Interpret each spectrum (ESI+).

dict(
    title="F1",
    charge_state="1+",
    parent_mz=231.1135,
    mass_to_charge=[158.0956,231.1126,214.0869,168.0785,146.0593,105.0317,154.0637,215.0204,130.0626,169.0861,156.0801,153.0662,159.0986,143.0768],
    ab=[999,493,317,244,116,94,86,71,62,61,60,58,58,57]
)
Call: Main product ions: 214.0869 C13H12NO2+, 158.0956 C11H12N+, 156.0801 C11H10N+, 146.0593 C9H8NO+. Ion C13H15N2O2+, likely [M+H]+ of C13H14N2O2; structure open. RT = 1.8 min.
Ranked candidates for C13H14N2O2 [M+H]+: Tetrahydroharman-3-carboxylic acid, CC1NC(C(=O)O)Cc2c1[nH]c1ccccc21, p=0.42 | not listed, p=0.58

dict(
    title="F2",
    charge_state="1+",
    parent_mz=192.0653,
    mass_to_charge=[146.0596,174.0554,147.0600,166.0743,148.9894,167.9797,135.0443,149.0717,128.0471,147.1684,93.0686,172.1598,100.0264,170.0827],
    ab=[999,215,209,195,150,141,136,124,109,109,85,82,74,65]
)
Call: Assigned ions: 174.0554 C10H8NO2+, 146.0596 C9H8NO+, 135.0443 C8H7O2+. Ion C10H10NO3+, likely [M+H]+ of C10H9NO3; structure open. RT = 2.2 min

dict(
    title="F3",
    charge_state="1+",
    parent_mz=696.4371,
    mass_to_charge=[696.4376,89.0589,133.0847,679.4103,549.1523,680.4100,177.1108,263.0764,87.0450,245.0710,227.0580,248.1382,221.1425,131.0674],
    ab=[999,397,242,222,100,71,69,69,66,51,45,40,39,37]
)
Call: Fragment formulas: 679.4103 C30H63O16+, 89.0589 C4H9O2+. [M+NH4]+ of C30H62O16: HO-PEG15-OH, OCCOCCOCCOCCOCCOCCOCCOCCOCCOCCOCCOCCOCCOCCOCCO. Likely class: Organooxygen compounds. RT = 3.0 min.
Ranked candidates for C30H62O16 [M+NH4]+: HO-PEG15-OH, OCCOCCOCCOCCOCCOCCOCCOCCOCCOCCOCCOCCOCCOCCOCCO, p=0.92 | not listed, p=0.08

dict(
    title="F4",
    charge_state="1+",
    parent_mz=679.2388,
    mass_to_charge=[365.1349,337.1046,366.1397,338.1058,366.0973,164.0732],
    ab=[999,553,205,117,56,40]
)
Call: C27H44N4O12PS+ fits the precursor and fragments; [M+H]+ of C27H43N4O12PS. Structure not assigned. RT = 4.4 min

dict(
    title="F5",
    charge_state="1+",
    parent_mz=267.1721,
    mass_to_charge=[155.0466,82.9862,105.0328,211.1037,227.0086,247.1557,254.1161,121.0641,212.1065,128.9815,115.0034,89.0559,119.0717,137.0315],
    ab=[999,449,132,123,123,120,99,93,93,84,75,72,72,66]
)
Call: Fragments: 155.0466 C4H12O4P+, 121.0641 C8H9O+. Ion formula C12H28O4P+; adduct and structure open. RT = 4.7 min.
Ranked candidates for C12H27O4P [M+H]+: Triisobutyl phosphate, CC(C)COP(=O)(OCC(C)C)OCC(C)C, p=0.15 | Tributyl phosphate, CCCCOP(=O)(OCCCC)OCCCC, p=0.10 | not listed, p=0.75

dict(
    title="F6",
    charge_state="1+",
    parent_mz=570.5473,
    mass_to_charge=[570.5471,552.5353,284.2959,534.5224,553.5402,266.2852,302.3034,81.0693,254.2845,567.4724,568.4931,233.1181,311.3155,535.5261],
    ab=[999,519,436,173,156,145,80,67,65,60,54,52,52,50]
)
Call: Peaks explained: 552.5353 C35H70NO3+, 534.5224 C35H68NO2+, 284.2959 C18H38NO+, 266.2852 C18H36N+. [M+H]+ of Cer 35:0;O3, C35H71NO4. RT = 9.7 min

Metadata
Organism: Homo sapiens
Mass spectrometer: maXis
Material: feces
Dataset: Danone fermentation study
Accession: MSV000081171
